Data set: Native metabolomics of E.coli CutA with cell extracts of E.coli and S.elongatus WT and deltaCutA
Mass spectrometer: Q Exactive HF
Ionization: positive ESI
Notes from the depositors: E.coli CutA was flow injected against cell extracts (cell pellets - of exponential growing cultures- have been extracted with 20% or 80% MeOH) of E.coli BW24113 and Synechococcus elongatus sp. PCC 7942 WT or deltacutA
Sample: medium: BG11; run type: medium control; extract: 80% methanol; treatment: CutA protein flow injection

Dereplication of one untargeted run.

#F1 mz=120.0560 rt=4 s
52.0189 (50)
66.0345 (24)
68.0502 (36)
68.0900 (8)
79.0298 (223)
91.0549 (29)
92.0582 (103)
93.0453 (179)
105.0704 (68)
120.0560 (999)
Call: Composition C6H6N3+; not identified further.
Assigned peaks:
- 52.0189: C3H2N+
- 66.0345: C4H4N+
- 79.0298: C4H3N2+
- 93.0453: C5H5N2+
- 120.0560: precursor

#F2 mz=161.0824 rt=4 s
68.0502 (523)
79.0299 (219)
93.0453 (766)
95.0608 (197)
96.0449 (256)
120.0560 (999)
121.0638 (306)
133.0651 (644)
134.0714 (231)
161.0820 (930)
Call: Composition C8H9N4+; not identified further.
Assigned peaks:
- 68.0502: C4H6N+
- 79.0299: C4H3N2+
- 93.0453: C5H5N2+
- 95.0608: C5H7N2+
- 120.0560: C6H6N3+
- 121.0638: C6H7N3+•
- 161.0820: precursor

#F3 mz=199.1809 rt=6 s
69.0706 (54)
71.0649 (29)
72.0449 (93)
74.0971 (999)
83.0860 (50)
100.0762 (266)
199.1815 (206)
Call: Likely formula C11H22N2O ([M+H]+, ion C11H23N2O+). Likely class: Organic carbonic acids and derivatives.
Candidates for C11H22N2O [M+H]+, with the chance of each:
- 3-cyclohexyl-1,1-diethylurea, CCN(CC)C(=O)NC1CCCCC1 (0.20)
- not listed (0.80)
Assigned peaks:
- 69.0706: C5H9+
- 72.0449: C3H6NO+
- 74.0971: C4H12N+
- 83.0860: C6H11+
- 100.0762: C5H10NO+
- 199.1815: precursor

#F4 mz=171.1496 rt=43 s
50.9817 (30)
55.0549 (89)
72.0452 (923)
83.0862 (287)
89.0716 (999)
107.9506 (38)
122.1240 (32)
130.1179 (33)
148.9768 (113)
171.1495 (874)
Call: Likely formula C9H18N2O ([M+H]+, ion C9H19N2O+).
Candidates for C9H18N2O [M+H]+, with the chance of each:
- 3-Cyclohexyl-1,1-dimethylurea, CN(C)C(=O)NC1CCCCC1 (0.28)
- not listed (0.72)
Assigned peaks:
- 55.0549: C4H7+
- 72.0452: C3H6NO+
- 83.0862: C6H11+
- 89.0716: C3H9N2O+
- 171.1495: precursor

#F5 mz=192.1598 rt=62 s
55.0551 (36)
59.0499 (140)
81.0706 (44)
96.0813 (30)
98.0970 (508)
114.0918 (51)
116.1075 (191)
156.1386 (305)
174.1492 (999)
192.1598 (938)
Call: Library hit: Triisopropanolamine; C9H21NO3; [M+H]+; CC(O)CN(CC(C)O)CC(C)O.
Assigned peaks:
- 59.0499: C3H7O+
- 81.0706: C6H9+
- 96.0813: C6H10N+
- 98.0970: C6H12N+
- 114.0918: C6H12NO+
- 116.1075: C6H14NO+
- 156.1386: C9H18NO+
- 174.1492: C9H20NO2+
- 192.1598: precursor

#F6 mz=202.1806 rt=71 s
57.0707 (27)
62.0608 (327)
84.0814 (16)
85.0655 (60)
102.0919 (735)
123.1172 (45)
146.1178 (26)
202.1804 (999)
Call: [M+H]+, C11H23NO2, CC1(C)CC(O)CC(C)(C)N1CCO, 4-Hydroxy-1-(2-hydroxyethyl)-2,2,6,6-tetramethylpiperidine [level 2].
Assigned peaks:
- 62.0608: C2H8NO+
- 84.0814: C5H10N+ tetrahydropyridinium (piperidine type)
- 85.0655: C5H9O+
- 102.0919: C5H12NO+
- 123.1172: C9H15+
- 146.1178: C7H16NO2+
- 202.1804: precursor

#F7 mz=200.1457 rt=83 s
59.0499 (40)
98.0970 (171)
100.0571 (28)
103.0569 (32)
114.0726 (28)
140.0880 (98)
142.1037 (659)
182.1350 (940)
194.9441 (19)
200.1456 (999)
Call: C9H18BNO3, seen as [M+H]+. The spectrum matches Triisopropanolamine borate, CC1CN2CC(C)OB(O1)OC(C)C2 (MSI level 2). Regioisomers cannot be ruled out by MS2.

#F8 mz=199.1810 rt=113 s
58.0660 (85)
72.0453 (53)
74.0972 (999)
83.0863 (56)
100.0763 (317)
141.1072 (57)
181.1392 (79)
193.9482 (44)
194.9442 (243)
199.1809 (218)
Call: Likely formula C11H22N2O ([M+H]+, ion C11H23N2O+). Likely class: Organic carbonic acids and derivatives.
Candidates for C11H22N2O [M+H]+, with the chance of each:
- 3-cyclohexyl-1,1-diethylurea, CCN(CC)C(=O)NC1CCCCC1 (0.20)
- not listed (0.80)
Assigned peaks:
- 58.0660: C3H8N+
- 72.0453: C3H6NO+
- 74.0972: C4H12N+
- 83.0863: C6H11+
- 100.0763: C5H10NO+
- 199.1809: precursor

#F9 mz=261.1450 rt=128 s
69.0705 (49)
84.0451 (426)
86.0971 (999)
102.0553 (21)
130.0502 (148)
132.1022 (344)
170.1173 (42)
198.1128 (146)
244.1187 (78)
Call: C11H20N2O5, seen as [M+H]+. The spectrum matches gamma-Glutamylleucine, CC(C)CC(NC(=O)CCC(N)C(=O)O)C(=O)O (MSI level 2). No standard was run, so an isomer is possible. (Carboxylic acids and derivatives).
Assigned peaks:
- 84.0451: C4H6NO+
- 86.0971: C5H12N+
- 102.0553: C4H8NO2+
- 130.0502: C5H8NO3+
- 132.1022: C6H14NO2+
- 170.1173: C9H16NO2+
- 198.1128: C10H16NO3+
- 244.1187: C11H18NO5+

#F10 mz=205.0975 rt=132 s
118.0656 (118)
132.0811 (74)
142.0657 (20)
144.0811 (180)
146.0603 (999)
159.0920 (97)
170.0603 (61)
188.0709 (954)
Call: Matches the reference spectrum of Tryptophan. Formula C11H12N2O2, ion [M+H]+, structure NC(Cc1c[nH]c2ccccc12)C(=O)O. Could also be O=C(O)CNCc1c[nH]c2ccccc12. (Organoheterocyclic compounds / Indoles and derivatives).
Assigned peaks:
- 118.0656: C8H8N+
- 132.0811: C9H10N+
- 142.0657: C10H8N+
- 144.0811: C10H10N+
- 146.0603: C9H8NO+
- 159.0920: C10H11N2+
- 170.0603: C11H8NO+
- 188.0709: C11H10NO2+

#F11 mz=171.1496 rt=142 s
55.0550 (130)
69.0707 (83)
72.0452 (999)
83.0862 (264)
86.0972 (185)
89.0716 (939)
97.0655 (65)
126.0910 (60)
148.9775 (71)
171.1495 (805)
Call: Likely formula C9H18N2O ([M+H]+, ion C9H19N2O+).
Candidates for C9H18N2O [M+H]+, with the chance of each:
- 3-Cyclohexyl-1,1-dimethylurea, CN(C)C(=O)NC1CCCCC1 (0.38)
- not listed (0.62)
Assigned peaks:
- 55.0550: C4H7+
- 69.0707: C5H9+
- 72.0452: C3H6NO+
- 83.0862: C6H11+
- 86.0972: C5H12N+
- 89.0716: C3H9N2O+
- 97.0655: C6H9O+
- 126.0910: C7H12NO+
- 171.1495: precursor

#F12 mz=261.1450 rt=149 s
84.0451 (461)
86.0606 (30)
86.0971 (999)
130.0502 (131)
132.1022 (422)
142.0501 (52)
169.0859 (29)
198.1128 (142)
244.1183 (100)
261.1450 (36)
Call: Level 2: gamma-Glutamylleucine | C11H20N2O5 | [M+H]+ | CC(C)CC(NC(=O)CCC(N)C(=O)O)C(=O)O Regioisomers cannot be ruled out by MS2. Class: Organic acids and derivatives > Carboxylic acids and derivatives.
Assigned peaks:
- 84.0451: C4H6NO+
- 86.0606: C4H8NO+
- 86.0971: C5H12N+
- 130.0502: C5H8NO3+
- 132.1022: C6H14NO2+
- 142.0501: C6H8NO3+
- 169.0859: C9H13O3+
- 198.1128: C10H16NO3+
- 244.1183: C11H18NO5+
- 261.1450: precursor

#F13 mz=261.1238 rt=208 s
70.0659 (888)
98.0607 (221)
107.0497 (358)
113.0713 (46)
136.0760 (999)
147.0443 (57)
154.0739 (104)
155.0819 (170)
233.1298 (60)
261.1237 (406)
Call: Putatively cyclo(tyrosyl-prolyl) (C14H16N2O3, [M+H]+): O=C1C(Cc2ccc(O)cc2)N=C(O)C2CCCN12. Class: Carboxylic acids and derivatives.
Assigned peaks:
- 70.0659: C4H8N+ pyrrolinium (proline/pyrrolidine immonium)
- 98.0607: C5H8NO+
- 107.0497: C7H7O+ hydroxybenzyl
- 113.0713: C5H9N2O+
- 136.0760: C8H10NO+ tyrosine immonium
- 147.0443: C9H7O2+
- 154.0739: C7H10N2O2+•
- 155.0819: C7H11N2O2+
- 233.1298: C13H17N2O2+
- 261.1237: precursor

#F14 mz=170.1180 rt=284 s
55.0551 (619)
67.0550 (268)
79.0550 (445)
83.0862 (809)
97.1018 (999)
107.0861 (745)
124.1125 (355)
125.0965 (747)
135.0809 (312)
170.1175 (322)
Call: Level 3: related to the [M+H-H2O]+ ion of Azelaic acid, O=C(O)CCCCCCCC(=O)O, with +HN -O (-0.9840 Da). Ion formula C9H16NO2+. The link is tentative.
Assigned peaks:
- 55.0551: C4H7+
- 67.0550: C5H7+
- 79.0550: C6H7+
- 83.0862: C6H11+
- 97.1018: C7H13+
- 107.0861: C8H11+
- 124.1125: C8H14N+
- 125.0965: C8H13O+
- 135.0809: C9H11O+
- 170.1175: precursor

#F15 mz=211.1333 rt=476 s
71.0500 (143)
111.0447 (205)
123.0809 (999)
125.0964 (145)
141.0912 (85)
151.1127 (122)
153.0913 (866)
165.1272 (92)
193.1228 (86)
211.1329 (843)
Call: Composition C12H19O3+; not identified further.
Assigned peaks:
- 71.0500: C4H7O+
- 111.0447: C6H7O2+
- 123.0809: C8H11O+
- 125.0964: C8H13O+
- 141.0912: C8H13O2+
- 151.1127: C10H15O+
- 153.0913: C9H13O2+
- 165.1272: C11H17O+
- 193.1228: C12H17O2+
- 211.1329: precursor

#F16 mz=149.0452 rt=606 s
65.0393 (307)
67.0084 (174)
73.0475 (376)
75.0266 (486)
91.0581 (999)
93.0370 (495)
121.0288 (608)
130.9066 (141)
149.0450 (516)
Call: Unknown.

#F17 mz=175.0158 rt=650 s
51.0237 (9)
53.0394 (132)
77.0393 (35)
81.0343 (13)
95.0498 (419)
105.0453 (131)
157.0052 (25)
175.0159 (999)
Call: [M+H]+ of Phenylphosphoric acid (C6H7O4P); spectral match. O=P(O)(O)Oc1ccccc1 Isomers are not excluded. Compound class: Organic phosphoric acids and derivatives.
Assigned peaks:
- 53.0394: C4H5+
- 77.0393: C6H5+ phenyl
- 95.0498: C6H7O+
- 157.0052: C6H6O3P+
- 175.0159: precursor

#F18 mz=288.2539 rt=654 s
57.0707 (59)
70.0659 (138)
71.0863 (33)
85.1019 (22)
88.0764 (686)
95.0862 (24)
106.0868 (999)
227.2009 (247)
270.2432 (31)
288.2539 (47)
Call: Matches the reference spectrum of Lauryl diethanolamide. Formula C16H33NO3, ion [M+H]+, structure CCCCCCCCCCCC(=O)N(CCO)CCO. The spectrum does not place double bonds or branches. Compound class: Fatty Acyls.
Assigned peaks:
- 57.0707: C4H9+
- 70.0659: C4H8N+
- 71.0863: C5H11+
- 85.1019: C6H13+
- 88.0764: C4H10NO+
- 95.0862: C7H11+
- 106.0868: C4H12NO2+
- 227.2009: C14H27O2+
- 270.2432: C16H32NO2+
- 288.2539: precursor

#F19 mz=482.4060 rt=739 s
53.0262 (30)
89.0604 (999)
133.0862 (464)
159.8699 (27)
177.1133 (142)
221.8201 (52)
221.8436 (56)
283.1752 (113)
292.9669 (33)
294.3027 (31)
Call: Likely formula C25H52O7 ([M+NH4]+, ion C25H56NO7+). Likely class: Organooxygen compounds.
Candidates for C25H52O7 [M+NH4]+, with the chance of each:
- CCCCCCCCCCCCCOCCOCCOCCOCCOCCOCCO (0.28)
- CCCCCCCCCCCC(C)OCCOCCOCCOCCOCCOCCO (in silico) (0.06)
- not listed (0.66)

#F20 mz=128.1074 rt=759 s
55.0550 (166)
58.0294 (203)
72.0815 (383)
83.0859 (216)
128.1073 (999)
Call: Composition C7H14NO+; not identified further.
Assigned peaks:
- 55.0550: C4H7+
- 58.0294: C2H4NO+
- 72.0815: C4H10N+
- 83.0859: C6H11+
- 128.1073: precursor

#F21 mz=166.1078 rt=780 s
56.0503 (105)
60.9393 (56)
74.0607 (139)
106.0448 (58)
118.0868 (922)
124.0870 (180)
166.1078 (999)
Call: Composition C6H16NO4+; not identified further. Likely class: Organonitrogen compounds.
Candidates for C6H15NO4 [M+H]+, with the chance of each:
- 2-hydroxy-N,N-bis(2-hydroxyethyl)ethanamine oxide, [O-][N+](CCO)(CCO)CCO (0.36)
- not listed (0.64)
Assigned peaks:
- 56.0503: C3H6N+
- 74.0607: C3H8NO+
- 118.0868: C5H12NO2+
- 166.1078: precursor

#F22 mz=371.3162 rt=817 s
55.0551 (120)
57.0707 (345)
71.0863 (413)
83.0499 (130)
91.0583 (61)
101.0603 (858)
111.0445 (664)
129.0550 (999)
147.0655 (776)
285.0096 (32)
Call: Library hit: Di(2-ethylhexyl) adipate; C22H42O4; [M+H]+; CCCCC(CC)COC(=O)CCCCC(=O)OCC(CC)CCCC. Class: Lipids and lipid-like molecules > Fatty Acyls.
Assigned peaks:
- 55.0551: C4H7+
- 57.0707: C4H9+
- 71.0863: C5H11+
- 83.0499: C5H7O+
- 101.0603: C5H9O2+
- 111.0445: C6H7O2+
- 129.0550: C6H9O3+
- 147.0655: C6H11O4+

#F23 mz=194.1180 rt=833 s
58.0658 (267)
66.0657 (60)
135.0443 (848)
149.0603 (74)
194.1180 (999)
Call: Likely formula C11H15NO2 ([M+H]+, ion C11H16NO2+).
Candidates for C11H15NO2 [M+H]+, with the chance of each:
- 1,3-Benzodioxolylbutanamine, CCC(N)Cc1ccc2c(c1)OCO2 (0.12)
- not listed (0.88)
Assigned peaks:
- 58.0658: C3H8N+
- 135.0443: C8H7O2+
- 149.0603: C9H9O2+
- 194.1180: precursor

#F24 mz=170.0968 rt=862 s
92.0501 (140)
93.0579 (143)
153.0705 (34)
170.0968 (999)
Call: Composition C12H12N+; not identified further. Likely class: Benzene and substituted derivatives.
Assigned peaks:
- 92.0501: C6H6N+
- 93.0579: C6H7N+•
- 153.0705: C12H9+
- 170.0968: precursor

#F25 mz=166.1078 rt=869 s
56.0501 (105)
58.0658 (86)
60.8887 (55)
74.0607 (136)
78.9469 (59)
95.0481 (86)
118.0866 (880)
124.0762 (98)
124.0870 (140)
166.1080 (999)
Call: Composition C6H16NO4+; not identified further. Likely class: Organonitrogen compounds.
Candidates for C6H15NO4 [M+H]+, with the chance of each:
- 2-hydroxy-N,N-bis(2-hydroxyethyl)ethanamine oxide, [O-][N+](CCO)(CCO)CCO (0.51)
- not listed (0.49)
Assigned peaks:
- 56.0501: C3H6N+
- 58.0658: C3H8N+
- 74.0607: C3H8NO+
- 118.0866: C5H12NO2+
- 166.1080: precursor

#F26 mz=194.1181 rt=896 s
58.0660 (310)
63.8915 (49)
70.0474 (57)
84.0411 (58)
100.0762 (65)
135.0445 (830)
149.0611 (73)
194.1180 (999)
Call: Likely formula C11H15NO2 ([M+H]+, ion C11H16NO2+).
Assigned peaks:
- 58.0660: C3H8N+
- 100.0762: C5H10NO+
- 135.0445: C8H7O2+
- 149.0611: C9H9O2+
- 194.1180: precursor

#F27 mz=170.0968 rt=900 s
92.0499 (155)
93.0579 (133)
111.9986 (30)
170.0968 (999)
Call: Composition C12H12N+; not identified further.
Assigned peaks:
- 92.0499: C6H6N+
- 93.0579: C6H7N+•
- 170.0968: precursor

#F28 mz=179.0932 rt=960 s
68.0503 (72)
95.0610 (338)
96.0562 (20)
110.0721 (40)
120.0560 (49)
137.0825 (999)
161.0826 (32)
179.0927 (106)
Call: Composition C8H11N4O+; not identified further.
Assigned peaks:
- 68.0503: C4H6N+
- 95.0610: C5H7N2+
- 110.0721: C5H8N3+
- 120.0560: C6H6N3+
- 137.0825: C6H9N4+
- 179.0927: precursor

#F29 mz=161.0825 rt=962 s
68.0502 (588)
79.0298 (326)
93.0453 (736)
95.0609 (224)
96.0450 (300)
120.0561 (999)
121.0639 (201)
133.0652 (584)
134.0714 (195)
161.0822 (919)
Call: Composition C8H9N4+; not identified further.
Assigned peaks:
- 68.0502: C4H6N+
- 79.0298: C4H3N2+
- 93.0453: C5H5N2+
- 95.0609: C5H7N2+
- 120.0561: C6H6N3+
- 121.0639: C6H7N3+•
- 161.0822: precursor

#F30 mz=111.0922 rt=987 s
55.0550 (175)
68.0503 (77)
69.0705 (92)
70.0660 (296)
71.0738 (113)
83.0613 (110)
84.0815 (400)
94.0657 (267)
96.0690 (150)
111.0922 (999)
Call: Composition C6H11N2+; not identified further.
Assigned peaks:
- 55.0550: C4H7+
- 68.0503: C4H6N+
- 69.0705: C5H9+
- 70.0660: C4H8N+
- 83.0613: C4H7N2+
- 84.0815: C5H10N+
- 94.0657: C6H8N+
- 111.0922: precursor

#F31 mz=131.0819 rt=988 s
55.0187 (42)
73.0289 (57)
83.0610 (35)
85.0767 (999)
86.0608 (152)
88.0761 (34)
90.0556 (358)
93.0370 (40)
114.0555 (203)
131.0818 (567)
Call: Composition C5H11N2O2+; not identified further. Likely class: Carboxylic acids and derivatives.
Assigned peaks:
- 55.0187: C3H3O+
- 73.0289: C3H5O2+
- 85.0767: C4H9N2+
- 86.0608: C4H8NO+
- 90.0556: C3H8NO2+
- 114.0555: C5H8NO2+
- 131.0818: precursor

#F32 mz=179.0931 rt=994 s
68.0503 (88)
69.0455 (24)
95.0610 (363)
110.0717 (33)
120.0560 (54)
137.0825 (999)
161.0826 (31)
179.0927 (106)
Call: Composition C8H11N4O+; not identified further.
Assigned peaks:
- 68.0503: C4H6N+
- 95.0610: C5H7N2+
- 120.0560: C6H6N3+
- 137.0825: C6H9N4+
- 179.0927: precursor

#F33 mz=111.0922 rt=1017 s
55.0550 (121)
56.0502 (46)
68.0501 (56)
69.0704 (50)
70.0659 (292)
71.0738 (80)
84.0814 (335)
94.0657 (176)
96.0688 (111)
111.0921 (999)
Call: Composition C6H11N2+; not identified further.
Assigned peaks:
- 55.0550: C4H7+
- 56.0502: C3H6N+
- 68.0501: C4H6N+
- 69.0704: C5H9+
- 70.0659: C4H8N+
- 84.0814: C5H10N+
- 94.0657: C6H8N+
- 111.0921: precursor

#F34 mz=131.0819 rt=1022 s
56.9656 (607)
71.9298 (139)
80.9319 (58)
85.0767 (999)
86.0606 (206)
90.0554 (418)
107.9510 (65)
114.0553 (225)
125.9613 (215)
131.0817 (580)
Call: Composition C5H11N2O2+; not identified further. Likely class: Carboxylic acids and derivatives.
Assigned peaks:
- 85.0767: C4H9N2+
- 86.0606: C4H8NO+
- 90.0554: C3H8NO2+
- 114.0553: C5H8NO2+
- 131.0817: precursor

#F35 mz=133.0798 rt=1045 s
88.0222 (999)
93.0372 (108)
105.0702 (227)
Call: Likely formula C5H12N2S ([M+H]+, ion C5H13N2S+). Likely class: Thioureas.
Candidates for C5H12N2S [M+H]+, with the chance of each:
- Tetramethylthiourea, CN(C)C(=S)N(C)C (0.55)
- N,N'-Diethylthiourea, CCNC(=S)NCC (0.04)
- not listed (0.41)
Assigned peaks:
- 88.0222: C3H6NS+

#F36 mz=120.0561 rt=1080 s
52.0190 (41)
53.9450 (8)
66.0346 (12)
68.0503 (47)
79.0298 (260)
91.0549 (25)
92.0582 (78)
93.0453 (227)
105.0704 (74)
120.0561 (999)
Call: Composition C6H6N3+; not identified further.
Assigned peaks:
- 52.0190: C3H2N+
- 66.0346: C4H4N+
- 79.0298: C4H3N2+
- 93.0453: C5H5N2+
- 120.0561: precursor
